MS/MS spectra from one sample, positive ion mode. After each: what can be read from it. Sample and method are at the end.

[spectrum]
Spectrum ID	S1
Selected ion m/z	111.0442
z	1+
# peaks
> 43.017 9 C2H3O+ loss of C4H4O
> 43.028 1
> 54.946 5
> 55.017 78 C3H3O+ loss of C3H4O
> 55.053 19 C4H7+ loss of C2O2
> 56.941 16
> 56.962 1
> 65.039 1
> 67.053 35 C5H7+ loss of CO2
> 68.982 15
> 68.997 35 C3HO2+ loss of C3H6
> 69.019 2
> 80.964 15
> 83.012 51 C4H3O2+ loss of C2H4
> 83.049 100 C5H7O+ loss of CO
> 92.999 10
> 93.032 17 C6H5O+ loss of H2O
> 111.043 26 C6H7O2+ (precursor)
-> Best ion formula, uncertain: C6H7O2+. tR 2.1 min.

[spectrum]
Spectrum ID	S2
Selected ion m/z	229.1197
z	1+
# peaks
> 70.064 2
> 74.023 4 C2H4NO2+ loss of C8H13NO2
> 81.033 3
> 85.038 4 C3H5N2O+ loss of C7H12O3
> 86.095 2
> 88.039 3
> 113.034 10 C4H5N2O2+ loss of C6H12O2
> 113.108 5 C6H13N2+ loss of C4H4O4
> 116.070 5 C5H10NO2+ loss of C5H7NO2
> 141.102 51 C7H13N2O+ loss of C3H4O3
> 155.118 5 C8H15N2O+ loss of C2H2O3
> 156.009 3
> 156.101 4
> 169.097 42 C8H13N2O2+ loss of C2H4O2
> 178.959 2
> 183.112 4
> 211.108 100 C10H15N2O3+ loss of H2O
> 229.119 11 C10H17N2O4+ (precursor)
-> Ion C10H17N2O4+, likely [M+H]+ of C10H16N2O4; structure open. Class: Carboxylic acids and derivatives. tR 2.2 min.
Structure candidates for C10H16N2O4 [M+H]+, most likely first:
- CC(C)CC1NC(=O)C(CC(=O)O)NC1=O, p=17%
- 2-(5-butan-2-yl-3,6-dioxopiperazin-2-yl)acetic acid, CCC(C)C1NC(=O)C(CC(=O)O)NC1=O (in silico), p=4%
- something else, p=79%

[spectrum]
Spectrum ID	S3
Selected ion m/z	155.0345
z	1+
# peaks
> 43.017 100 C2H3O+ loss of C5H4O3
> 51.023 4
> 52.031 4
> 53.001 5
> 53.039 80 C4H5+ loss of C3H2O4
> 53.909 3
> 57.032 4
> 65.036 6
> 66.044 3
> 67.935 10
> 68.995 5
> 71.013 18 C3H3O2+ loss of C4H4O2
> 75.022 14
> 78.984 13
> 81.033 20 C5H5O+ loss of C2H2O3
> 82.043 4
> 83.048 5 C5H7O+ loss of C2O3
> 95.989 5
-> Ion C7H7O4+, likely [M+H]+ of C7H6O4; structure open. tR 2.2 min.
Structure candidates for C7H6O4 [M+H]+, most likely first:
- 3-methyl-4-oxopyran-2-carboxylic acid, Cc1c(C(=O)O)occc1=O, p=23%
- Cc1occc(=O)c1C(=O)O (in silico), p=9%
- 2-acetyl-3-hydroxypyran-4-one, CC(=O)c1occc(=O)c1O, p=5%
- something else, p=63%

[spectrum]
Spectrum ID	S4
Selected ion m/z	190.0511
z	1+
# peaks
> 46.995 1
> 63.023 8 C5H3+ loss of C5H5NO3
> 89.038 100 C7H5+ loss of C3H3NO3
> 89.080 1
> 90.034 2 C6H4N+ loss of C4H4O3
> 99.023 1
> 100.018 2
> 101.038 5 C8H5+ loss of C2H3NO3
> 116.049 75 C8H6N+ loss of C2H2O3
> 117.033 1
> 144.045 22 C9H6NO+ loss of CH2O2
-> [M+H]+, C10H7NO3, O=C(O)c1cc(=O)c2ccccc2[nH]1, Kynurenic acid [level 2]. (Quinolines and derivatives). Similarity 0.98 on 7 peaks. tR 2.2 min.

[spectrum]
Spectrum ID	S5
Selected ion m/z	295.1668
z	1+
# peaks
> 55.017 2
> 70.066 2 C4H8N+
> 84.044 7 C4H6NO+
> 86.096 13 C5H12N+
> 91.053 7 C7H7+
> 119.049 4 C8H7O+ loss of C7H16N2O3
> 120.081 16 C8H10N+ loss of C7H13NO4
> 126.088 2
> 130.058 3
> 131.047 2
> 132.101 14 C6H14NO2+ loss of C9H9NO2
> 136.075 100 C8H10NO+ loss of C7H13NO3
> 137.059 2
> 167.087 2
> 178.086 2
> 186.092 2
> 232.095 3
> 232.114 2
-> Formula C15H22N2O4, ion [M+H]+. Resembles H-Tyr-Leu-OH (CC(C)CC(NC(=O)C(N)Cc1ccc(O)cc1)C(=O)O) but not peak for peak; possibly an isomer. Ambiguous: H-Tyr-Ile-OH (CCC(C)C(NC(=O)C(N)Cc1ccc(O)cc1)C(=O)O) fits too. (Organic acids and derivatives / Carboxylic acids and derivatives). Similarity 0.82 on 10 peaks. tR 2.3 min.

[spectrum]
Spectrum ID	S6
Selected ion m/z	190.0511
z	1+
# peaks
> 56.051 2
> 63.022 2 C5H3+ loss of C5H5NO3
> 65.038 1 C5H5+ loss of C5H3NO3
> 72.986 2
> 89.038 100 C7H5+ loss of C3H3NO3
> 90.033 2 C6H4N+ loss of C4H4O3
> 100.016 1
> 101.038 5 C8H5+ loss of C2H3NO3
> 108.044 1
> 116.049 72 C8H6N+ loss of C2H2O3
> 117.033 2
> 126.034 2
> 144.044 19 C9H6NO+ loss of CH2O2
-> Neutral formula C10H7NO3 ([M+H]+); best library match Kynurenic acid, SMILES O=C(O)c1cc(=O)c2ccccc2[nH]1. Belongs to Organoheterocyclic compounds / Quinolines and derivatives. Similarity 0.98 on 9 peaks. tR 2.2 min.

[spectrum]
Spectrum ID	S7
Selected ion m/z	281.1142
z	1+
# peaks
> 43.017 8 C2H3O+
> 70.029 8 C3H4NO+
> 74.023 20
> 79.054 7 C6H7+
> 81.034 4
> 91.054 2 C7H7+ loss of C6H10N2O5
> 93.069 2 C7H9+ loss of C6H8N2O5
> 103.053 18 C8H7+ loss of C5H10N2O5
> 104.057 4
> 107.049 2 C7H7O+ loss of C6H10N2O4
> 111.984 2
> 120.080 100 C8H10N+ loss of C5H7NO5
> 120.121 2
> 121.063 4
> 129.070 2 C10H9+ loss of C3H8N2O5
> 131.049 3 C9H7O+ loss of C4H10N2O4
> 141.069 2
> 146.097 4
-> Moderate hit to Asp-Phe, NC(CC(=O)O)C(O)=NC(Cc1ccccc1)C(=O)O; C13H16N2O5 as [M+H]+. The formula is firmer than the structure. (Carboxylic acids and derivatives). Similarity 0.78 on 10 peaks. tR 2.1 min.

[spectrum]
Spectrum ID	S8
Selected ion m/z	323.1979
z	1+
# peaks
> 55.053 2
> 60.080 25 C3H10N+
> 69.069 2
> 86.096 2
> 91.115 1
> 107.048 1
> 114.127 100 C7H16N+
> 122.022 1
> 136.075 11 C8H10NO+ loss of C9H17NO3
> 153.996 1
> 162.054 5 C9H8NO2+ loss of C8H19NO2
> 165.053 2
> 171.023 2
> 177.054 2
> 182.081 10 C9H12NO3+ loss of C8H15NO
> 208.060 2
> 236.128 5 C13H18NO3+ loss of C4H9NO
> 323.196 37 C17H27N2O4+ (precursor)
-> The ion is C17H27N2O4+. Class: Carboxylic acids and derivatives. tR 2.1 min.

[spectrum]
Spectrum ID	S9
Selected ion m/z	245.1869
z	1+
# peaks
> 41.038 65 C3H5+
> 42.034 2
> 43.053 3
> 44.049 92 C2H6N+
> 56.049 3
> 57.057 31
> 58.064 20 C3H8N+ loss of C9H17NO3
> 60.081 5 C3H10N+ loss of C9H15NO3
> 67.053 5 C5H7+ loss of C7H18N2O3
> 69.069 80 C5H9+ loss of C7H16N2O3
> 70.064 5 C4H8N+ loss of C8H17NO3
> 86.096 100 C5H12N+ loss of C7H13NO3
> 87.957 2
> 91.053 11 C7H7+ loss of C5H18N2O3
> 91.073 2
> 113.927 2
> 124.916 7
> 183.092 4
-> Ion C12H25N2O3+, likely [M+H]+ of C12H24N2O3; structure open. Class: Carboxylic acids and derivatives. tR 2.3 min.

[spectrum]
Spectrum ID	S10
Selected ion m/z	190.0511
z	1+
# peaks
> 55.934 3
> 63.023 2 C5H3+ loss of C5H5NO3
> 65.039 2 C5H5+ loss of C5H3NO3
> 72.986 3
> 88.981 1
> 89.038 100 C7H5+ loss of C3H3NO3
> 90.033 3 C6H4N+ loss of C4H4O3
> 101.039 5 C8H5+ loss of C2H3NO3
> 116.049 63 C8H6N+ loss of C2H2O3
> 126.033 4
> 144.045 22 C9H6NO+ loss of CH2O2
-> [M+H]+, C10H7NO3, c1ccc2[nH]c(C(=O)O)cc(=O)c2c1, Kynurenic acid [level 2]. Belongs to Quinolines and derivatives. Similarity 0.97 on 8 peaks. tR 2.2 min.

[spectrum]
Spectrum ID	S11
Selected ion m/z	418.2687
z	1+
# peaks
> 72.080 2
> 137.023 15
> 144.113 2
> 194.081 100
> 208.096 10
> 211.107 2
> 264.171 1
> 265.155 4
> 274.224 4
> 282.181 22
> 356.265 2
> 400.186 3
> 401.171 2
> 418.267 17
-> No confident match or formula. tR 2.1 min.

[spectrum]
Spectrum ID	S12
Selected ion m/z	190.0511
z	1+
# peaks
> 63.023 9 C5H3+ loss of C5H5NO3
> 67.013 5
> 85.946 6
> 89.038 100 C7H5+ loss of C3H3NO3
> 103.055 5
> 116.049 82 C8H6N+ loss of C2H2O3
> 116.107 1
> 117.032 6
> 126.034 7
> 144.044 28 C9H6NO+ loss of CH2O2
> 146.063 2
-> [M+H]+ of Kynurenic acid (C10H7NO3); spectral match. O=C(O)c1cc(=O)c2ccccc2[nH]1 A positional isomer or stereoisomer could give the same spectrum. (Quinolines and derivatives). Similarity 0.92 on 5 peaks. tR 2.3 min.

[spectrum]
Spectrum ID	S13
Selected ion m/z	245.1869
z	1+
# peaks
> 41.038 86 C3H5+
> 41.067 2
> 43.901 2
> 44.048 42 C2H6N+
> 57.056 12
> 69.069 100 C5H9+ loss of C7H16N2O3
> 70.995 6
> 77.038 8 C6H5+ loss of C6H20N2O3
> 83.048 23 C5H7O+ loss of C7H18N2O2
> 85.028 17 C4H5O2+ loss of C8H20N2O
> 85.052 2
> 86.096 64 C5H12N+ loss of C7H13NO3
> 86.890 3
> 97.022 7
> 103.052 8
> 132.020 8
> 158.095 29
> 180.924 1
-> Ion C12H25N2O3+, likely [M+H]+ of C12H24N2O3; structure open. Class: Carboxylic acids and derivatives. tR 2.2 min.

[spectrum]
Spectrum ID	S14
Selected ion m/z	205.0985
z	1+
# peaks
> 74.023 8 C2H4NO2+ loss of C9H9N
> 77.038 8 C6H5+ phenyl
> 90.046 5
> 91.053 100 C7H7+ loss of C4H6N2O2
> 103.053 7 C8H7+ loss of C3H6N2O2
> 115.054 80 C9H7+ loss of C2H6N2O2
> 116.048 7
> 116.062 14 C9H8+•
> 117.057 44 C8H7N+•
> 118.065 78 C8H8N+ (piece *c1c[nH]c2ccccc12)
> 127.054 5 C10H7+ loss of CH6N2O2
> 128.050 4
> 130.065 26 C9H8N+ indolylmethyl (quinolinium)
> 132.080 6 C9H10N+ (piece *Cc1c[nH]c2ccccc12)
> 142.065 20 C10H8N+ loss of CH5NO2
> 143.072 41 C10H9N+•
> 144.081 6 C10H10N+ loss of CH3NO2
> 146.059 3 C9H8NO+ loss of C2H5NO
-> Tryptophan, C11H12N2O2, [M+H]+, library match (level 2). SMILES NC(Cc1c[nH]c2ccccc12)C(=O)O No standard was run, so an isomer is possible. Compound class: Indoles and derivatives. tR 2.1 min.

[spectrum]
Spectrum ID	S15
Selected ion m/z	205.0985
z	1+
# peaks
> 65.039 7 C5H5+ loss of C6H8N2O2
> 74.023 4 C2H4NO2+ loss of C9H9N
> 77.038 17 C6H5+ phenyl
> 89.039 8 C7H5+ loss of C4H8N2O2
> 91.054 100 C7H7+ loss of C4H6N2O2
> 103.053 7 C8H7+ loss of C3H6N2O2
> 115.054 88 C9H7+ loss of C2H6N2O2
> 116.048 5
> 116.061 7
> 117.057 50 C8H7N+•
> 118.065 95 C8H8N+ (piece *c1c[nH]c2ccccc12)
> 127.054 20 C10H7+ loss of CH6N2O2
> 128.048 5 C9H6N+ loss of C2H7NO2
> 130.066 34 C9H8N+ indolylmethyl (quinolinium)
> 132.081 8 C9H10N+ (piece *Cc1c[nH]c2ccccc12)
> 142.065 18 C10H8N+ loss of CH5NO2
> 143.073 43 C10H9N+•
> 144.082 11
-> C11H12N2O2, seen as [M+H]+. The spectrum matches Tryptophan, C(c1c[nH]c2ccccc12)C(N)C(=O)O (MSI level 2). A positional isomer or stereoisomer could give the same spectrum. Compound class: Organoheterocyclic compounds / Indoles and derivatives. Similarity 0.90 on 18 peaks. tR 2.1 min.

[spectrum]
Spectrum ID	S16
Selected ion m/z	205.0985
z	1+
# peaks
> 61.991 4
> 74.023 5 C2H4NO2+ loss of C9H9N
> 115.052 4
> 116.060 2
> 118.065 25 C8H8N+ (piece *c1c[nH]c2ccccc12)
> 130.063 3
> 131.073 3
> 132.080 12 C9H10N+ (piece *Cc1c[nH]c2ccccc12)
> 142.065 4 C10H8N+ loss of CH5NO2
> 143.071 4
> 144.045 4 C9H6NO+ loss of C2H7NO
> 144.082 17
> 146.060 100 C9H8NO+ loss of C2H5NO
> 155.143 2
> 159.092 7 C10H11N2+ tryptophan immonium
> 160.076 2 C10H10NO+ loss of CH3NO
> 170.060 9 C11H8NO+ loss of H2O + NH3
> 188.070 16 C11H10NO2+ loss of NH3
-> Level 2: Tryptophan | C11H12N2O2 | [M+H]+ | NC(Cc1c[nH]c2ccccc12)C(=O)O Regioisomers cannot be ruled out by MS2. Class: Organoheterocyclic compounds / Indoles and derivatives. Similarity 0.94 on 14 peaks. tR 2.2 min.

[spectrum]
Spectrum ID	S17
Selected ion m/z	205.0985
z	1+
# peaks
> 77.038 12
> 79.053 4
> 90.046 3
> 91.053 84 C7H7+ loss of C4H6N2O2
> 103.053 6 C8H7+ loss of C3H6N2O2
> 105.069 3 C8H9+ loss of C3H4N2O2
> 115.054 68 C9H7+ loss of C2H6N2O2
> 116.049 8 C8H6N+ (piece *c1c[nH]c2ccccc12)
> 116.062 11 C9H8+•
> 117.057 56 C8H7N+•
> 118.064 100 C8H8N+ (piece *c1c[nH]c2ccccc12)
> 127.053 10 C10H7+ loss of CH6N2O2
> 128.049 5 C9H6N+ loss of C2H7NO2
> 130.065 22 C9H8N+ indolylmethyl (quinolinium)
> 131.073 5
> 132.080 16 C9H10N+ (piece *Cc1c[nH]c2ccccc12)
> 142.065 21 C10H8N+ loss of CH5NO2
> 143.072 36 C10H9N+•
-> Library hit: Tryptophan; C11H12N2O2; [M+H]+; NC(Cc1c[nH]c2ccccc12)C(=O)O. No standard was run, so an isomer is possible. Class: Indoles and derivatives. tR 2.1 min.

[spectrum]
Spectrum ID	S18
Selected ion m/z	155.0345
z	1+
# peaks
> 41.039 10 C3H5+ loss of C4H2O4
> 43.017 100 C2H3O+ loss of C5H4O3
> 44.048 5
> 44.991 11
> 53.039 78 C4H5+ loss of C3H2O4
> 55.017 13 C3H3O+ loss of C4H4O3
> 58.063 6
> 60.985 3
> 68.997 7 C3HO2+ loss of C4H6O2
> 72.938 8
> 81.033 29 C5H5O+ loss of C2H2O3
> 82.066 5
> 83.048 2
> 84.044 2
> 85.029 2
> 98.034 3
> 99.043 14 C5H7O2+ loss of C2O2
> 109.029 9 C6H5O2+ loss of CH2O2
-> Ion C7H7O4+, likely [M+H]+ of C7H6O4; structure open. tR 2.2 min.
Structure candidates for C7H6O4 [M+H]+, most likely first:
- Terreic acid, CC1=C(O)C(=O)C2OC2C1=O, p=6%
- patulin, O=C1C=C2C(=CCOC2O)O1, p=5%
- something else, p=89%

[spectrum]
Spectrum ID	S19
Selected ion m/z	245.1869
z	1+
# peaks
> 41.038 25 C3H5+
> 43.053 84 C3H7+
> 44.049 100 C2H6N+
> 44.991 12
> 55.053 19
> 69.069 18 C5H9+ loss of C7H16N2O3
> 69.097 3
> 70.066 2
> 72.079 5
> 77.038 4
> 80.049 8
> 85.047 11
> 86.096 41 C5H12N+ loss of C7H13NO3
> 91.053 10
> 130.062 2
> 147.044 10
> 171.090 10
> 209.875 8
-> C12H24N2O3, [M+H]+: Leucylleucine or an isomer (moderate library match). CC(C)CC(N)C(O)=NC(CC(C)C)C(=O)O. Belongs to Organic acids and derivatives > Carboxylic acids and derivatives. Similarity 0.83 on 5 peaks. tR 2.3 min.

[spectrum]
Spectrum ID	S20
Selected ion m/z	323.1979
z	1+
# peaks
> 44.020 2
> 57.070 2
> 58.064 2
> 60.080 57 C3H10N+
> 69.069 1
> 83.049 2
> 85.089 4
> 114.127 100 C7H16N+
> 123.042 2
> 136.076 10 C8H10NO+ loss of C9H17NO3
> 159.079 2
> 162.055 14 C9H8NO2+ loss of C8H19NO2
> 165.055 6 C9H9O3+ loss of C8H18N2O
> 182.080 7 C9H12NO3+ loss of C8H15NO
> 208.060 7 C10H10NO4+ loss of C7H17N
> 218.118 3
> 236.129 5
> 323.196 67 C17H27N2O4+ (precursor)
-> The ion is C17H27N2O4+. Class: Carboxylic acids and derivatives. tR 2.1 min.

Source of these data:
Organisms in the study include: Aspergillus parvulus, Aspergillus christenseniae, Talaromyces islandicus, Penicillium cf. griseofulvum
Mass spectrometer: 6545 Q-TOF LC/MS
Study: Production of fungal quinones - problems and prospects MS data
Tags: Penicillium, quinones, toluquinone, terreic acid, anthraquinones
